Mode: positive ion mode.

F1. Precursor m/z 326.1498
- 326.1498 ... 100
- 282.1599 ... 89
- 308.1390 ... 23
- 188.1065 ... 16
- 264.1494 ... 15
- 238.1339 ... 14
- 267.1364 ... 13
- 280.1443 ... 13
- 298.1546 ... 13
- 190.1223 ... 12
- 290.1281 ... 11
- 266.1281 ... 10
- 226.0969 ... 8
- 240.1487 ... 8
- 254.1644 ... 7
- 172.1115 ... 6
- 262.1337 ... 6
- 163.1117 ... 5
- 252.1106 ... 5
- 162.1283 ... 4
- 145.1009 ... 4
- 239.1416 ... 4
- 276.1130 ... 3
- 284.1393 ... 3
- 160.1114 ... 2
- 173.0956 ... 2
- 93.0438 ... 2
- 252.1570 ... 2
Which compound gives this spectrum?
C18H20N3O3+; most likely C18H19N3O3 as [M+H]+. No structure assigned. RT = 726 s.
Assigned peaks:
145.1009 C11H13+
162.1283 C11H16N+
163.1117 C11H15O+
172.1115 C12H14N+
188.1065 C12H14NO+
190.1223 C12H16NO+
226.0969 C13H12N3O+
238.1339 C15H16N3+
240.1487 C15H18N3+
254.1644 C16H20N3+
262.1337 C17H16N3+
264.1494 C17H18N3+
266.1281 C16H16N3O+
267.1364 C16H17N3O+•
280.1443 C17H18N3O+
282.1599 C17H20N3O+
290.1281 C18H16N3O+
298.1546 C17H20N3O2+
308.1390 C18H18N3O2+
326.1498 C18H20N3O3+ (precursor)

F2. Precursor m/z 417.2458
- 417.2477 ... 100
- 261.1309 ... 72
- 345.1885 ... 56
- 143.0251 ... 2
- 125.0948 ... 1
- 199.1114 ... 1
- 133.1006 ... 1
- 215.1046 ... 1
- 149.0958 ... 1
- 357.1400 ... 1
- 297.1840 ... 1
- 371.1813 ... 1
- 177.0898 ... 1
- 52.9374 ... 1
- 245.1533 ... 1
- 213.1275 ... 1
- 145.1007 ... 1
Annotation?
C19H38NaO8+; most likely C19H38O8 as [M+Na]+. No structure assigned. RT = 671 s.
Assigned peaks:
261.1309 C10H22NaO6+
345.1885 C15H30NaO7+
417.2477 C19H38NaO8+ (precursor)

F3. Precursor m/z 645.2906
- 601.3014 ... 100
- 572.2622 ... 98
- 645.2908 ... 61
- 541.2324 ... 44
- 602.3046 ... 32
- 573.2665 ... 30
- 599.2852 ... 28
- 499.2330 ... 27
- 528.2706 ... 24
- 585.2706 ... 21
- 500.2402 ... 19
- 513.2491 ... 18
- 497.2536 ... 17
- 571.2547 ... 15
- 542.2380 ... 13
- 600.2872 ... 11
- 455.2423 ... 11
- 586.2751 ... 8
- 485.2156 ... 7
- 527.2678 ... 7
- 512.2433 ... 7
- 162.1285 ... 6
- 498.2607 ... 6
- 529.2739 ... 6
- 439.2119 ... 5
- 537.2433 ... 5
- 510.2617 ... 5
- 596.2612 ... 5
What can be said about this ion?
C35H41N4O8+; most likely C35H40N4O8 as [M+H]+. No structure assigned. Likely class: Tetrapyrroles and derivatives. RT = 687 s.
Assigned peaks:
485.2156 C27H33O8+
499.2330 C29H31N4O4+
512.2433 C32H34NO5+
513.2491 C30H33N4O4+
541.2324 C32H33N2O6+
571.2547 C32H35N4O6+
585.2706 C33H37N4O6+
599.2852 C34H39N4O6+
601.3014 C34H41N4O6+
645.2908 C35H41N4O8+ (precursor)

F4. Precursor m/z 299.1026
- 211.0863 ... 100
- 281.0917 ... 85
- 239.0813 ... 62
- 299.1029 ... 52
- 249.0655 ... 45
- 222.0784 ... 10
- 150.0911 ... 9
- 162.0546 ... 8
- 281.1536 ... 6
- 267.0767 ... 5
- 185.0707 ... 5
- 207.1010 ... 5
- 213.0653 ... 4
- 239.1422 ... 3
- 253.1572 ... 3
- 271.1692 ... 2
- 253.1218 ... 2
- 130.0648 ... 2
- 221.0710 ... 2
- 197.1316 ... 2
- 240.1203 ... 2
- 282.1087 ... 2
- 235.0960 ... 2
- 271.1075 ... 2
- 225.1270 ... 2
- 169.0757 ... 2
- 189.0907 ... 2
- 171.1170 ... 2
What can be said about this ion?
C16H15N2O4+; most likely C16H14N2O4 as [M+H]+. No structure assigned. Likely class: Harmala alkaloids. RT = 715 s.
Assigned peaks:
162.0546 C9H8NO2+
185.0707 C11H9N2O+
211.0863 C13H11N2O+
213.0653 C12H9N2O2+
239.0813 C14H11N2O2+
249.0655 C15H9N2O2+
267.0767 C15H11N2O3+
281.0917 C16H13N2O3+
299.1029 C16H15N2O4+ (precursor)
Structure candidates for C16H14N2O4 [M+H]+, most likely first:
0.15 COC(=O)C(O)CC(=O)c1nccc2c1[nH]c1ccccc12 (in silico)
0.85 not listed

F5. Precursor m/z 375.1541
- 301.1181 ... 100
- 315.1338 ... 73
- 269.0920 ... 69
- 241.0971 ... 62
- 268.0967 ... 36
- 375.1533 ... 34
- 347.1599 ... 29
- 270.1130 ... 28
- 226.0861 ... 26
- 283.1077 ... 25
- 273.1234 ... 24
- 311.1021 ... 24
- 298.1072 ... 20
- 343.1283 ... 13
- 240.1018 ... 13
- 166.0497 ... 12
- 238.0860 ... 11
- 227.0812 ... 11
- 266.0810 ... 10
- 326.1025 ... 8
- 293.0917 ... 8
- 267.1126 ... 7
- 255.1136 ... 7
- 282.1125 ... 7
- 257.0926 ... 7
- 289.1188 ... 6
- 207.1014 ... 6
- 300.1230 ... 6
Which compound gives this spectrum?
C19H23N2O6+; most likely C19H22N2O6 as [M+H]+. No structure assigned. RT = 583 s.
Assigned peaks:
166.0497 C8H8NO3+
207.1014 C12H15O3+
226.0861 C14H12NO2+
227.0812 C13H11N2O2+
238.0860 C15H12NO2+
240.1018 C15H14NO2+
241.0971 C14H13N2O2+
257.0926 C14H13N2O3+
266.0810 C16H12NO3+
267.1126 C16H15N2O2+
268.0967 C16H14NO3+
269.0920 C15H13N2O3+
270.1130 C16H16NO3+
273.1234 C15H17N2O3+
282.1125 C17H16NO3+
283.1077 C16H15N2O3+
289.1188 C15H17N2O4+
293.0917 C17H13N2O3+
298.1072 C17H16NO4+
300.1230 C17H18NO4+
301.1181 C16H17N2O4+
311.1021 C17H15N2O4+
315.1338 C17H19N2O4+
326.1025 C18H16NO5+
343.1283 C18H19N2O5+
347.1599 C18H23N2O5+
375.1533 C19H23N2O6+ (precursor)

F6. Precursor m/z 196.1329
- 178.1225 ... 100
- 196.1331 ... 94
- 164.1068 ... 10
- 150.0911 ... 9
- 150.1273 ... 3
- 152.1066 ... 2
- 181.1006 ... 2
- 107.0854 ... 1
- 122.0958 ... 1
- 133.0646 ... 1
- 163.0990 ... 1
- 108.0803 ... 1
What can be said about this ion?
Ion formula C11H18NO2+; adduct and structure open. RT = 545 s.
Assigned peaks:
150.0911 C9H12NO+
164.1068 C10H14NO+
178.1225 C11H16NO+
196.1331 C11H18NO2+ (precursor)

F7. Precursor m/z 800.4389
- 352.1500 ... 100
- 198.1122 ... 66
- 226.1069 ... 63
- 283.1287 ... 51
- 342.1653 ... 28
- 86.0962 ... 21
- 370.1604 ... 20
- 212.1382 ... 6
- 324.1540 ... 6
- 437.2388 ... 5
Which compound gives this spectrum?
Unknown. RT = 647 s

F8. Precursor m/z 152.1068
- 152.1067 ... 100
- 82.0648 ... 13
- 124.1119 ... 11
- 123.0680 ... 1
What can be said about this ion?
C9H14NO+; most likely C9H13NO as [M+H]+. No structure assigned. RT = 719 s.
Assigned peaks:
82.0648 C5H8N+
123.0680 C7H9NO+•
124.1119 C8H14N+
152.1067 C9H14NO+ (precursor)

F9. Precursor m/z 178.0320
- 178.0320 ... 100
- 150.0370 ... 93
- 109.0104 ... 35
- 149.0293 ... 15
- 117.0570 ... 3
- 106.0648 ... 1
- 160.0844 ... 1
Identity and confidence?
C9H8NOS+; most likely C9H7NOS as [M+H]+. No structure assigned. Likely class: Benzothiazoles. RT = 738 s.
Assigned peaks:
109.0104 C6H5S+
149.0293 C8H7NS+•
150.0370 C8H8NS+
178.0320 C9H8NOS+ (precursor)
Structure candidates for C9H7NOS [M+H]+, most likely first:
0.18 2-methyl-1,3-benzothiazole-5-carbaldehyde, Cc1nc2cc(C=O)ccc2s1
0.08 2-methyl-1,3-benzothiazole-6-carbaldehyde, Cc1nc2ccc(C=O)cc2s1
0.03 2-methyl-1,3-benzothiazole-7-carbaldehyde, Cc1nc2cccc(C=O)c2s1
0.71 not listed

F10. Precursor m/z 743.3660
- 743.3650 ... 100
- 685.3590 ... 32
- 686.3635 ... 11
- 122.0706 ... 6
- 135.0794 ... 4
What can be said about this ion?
C31H60NaO18+; most likely C31H60O18 as [M+Na]+. No structure assigned. Likely class: Carboxylic acids and derivatives. This ion alone may not settle the call. RT = 546 s.
Assigned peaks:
135.0794 C9H11O+
685.3590 C29H58NaO16+
743.3650 C31H60NaO18+ (precursor)

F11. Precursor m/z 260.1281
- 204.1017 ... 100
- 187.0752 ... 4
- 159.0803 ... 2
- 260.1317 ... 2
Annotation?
C15H18NO3+; most likely C15H17NO3 as [M+H]+. No structure assigned. RT = 734 s.
Assigned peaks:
204.1017 C12H14NO2+

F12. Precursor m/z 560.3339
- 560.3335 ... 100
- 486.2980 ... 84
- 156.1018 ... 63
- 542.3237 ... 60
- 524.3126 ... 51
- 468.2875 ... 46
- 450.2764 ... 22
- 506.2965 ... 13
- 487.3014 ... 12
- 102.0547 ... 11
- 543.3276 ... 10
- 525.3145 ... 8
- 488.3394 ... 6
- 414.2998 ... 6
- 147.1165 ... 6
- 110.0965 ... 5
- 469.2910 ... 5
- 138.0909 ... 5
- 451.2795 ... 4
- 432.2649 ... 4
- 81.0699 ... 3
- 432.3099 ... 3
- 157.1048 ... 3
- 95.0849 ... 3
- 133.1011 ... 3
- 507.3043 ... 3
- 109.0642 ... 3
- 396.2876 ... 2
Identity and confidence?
Formula C28H50NO8P ([M+H]+), rings plus double bonds: 5. No structure assigned. RT = 693 s.
Assigned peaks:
81.0699 C6H9+
102.0547 C4H8NO2+
110.0965 C7H12N+
138.0909 C8H12NO+
147.1165 C11H15+
156.1018 C8H14NO2+
414.2998 C26H40NO3+
432.2649 C25H39NO3P+
450.2764 C25H41NO4P+
468.2875 C25H43NO5P+
486.2980 C25H45NO6P+
524.3126 C28H47NO6P+
542.3237 C28H49NO7P+
560.3335 C28H51NO8P+ (precursor)

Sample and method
Source given for the study: environmental samples
MS platform: Q Exactive
Preparation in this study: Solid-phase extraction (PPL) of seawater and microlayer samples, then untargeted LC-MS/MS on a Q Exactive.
Setting: seaspray mesocosm
Material: dissolved organic matter
Extract: solid-phase extraction (PPL)
Project: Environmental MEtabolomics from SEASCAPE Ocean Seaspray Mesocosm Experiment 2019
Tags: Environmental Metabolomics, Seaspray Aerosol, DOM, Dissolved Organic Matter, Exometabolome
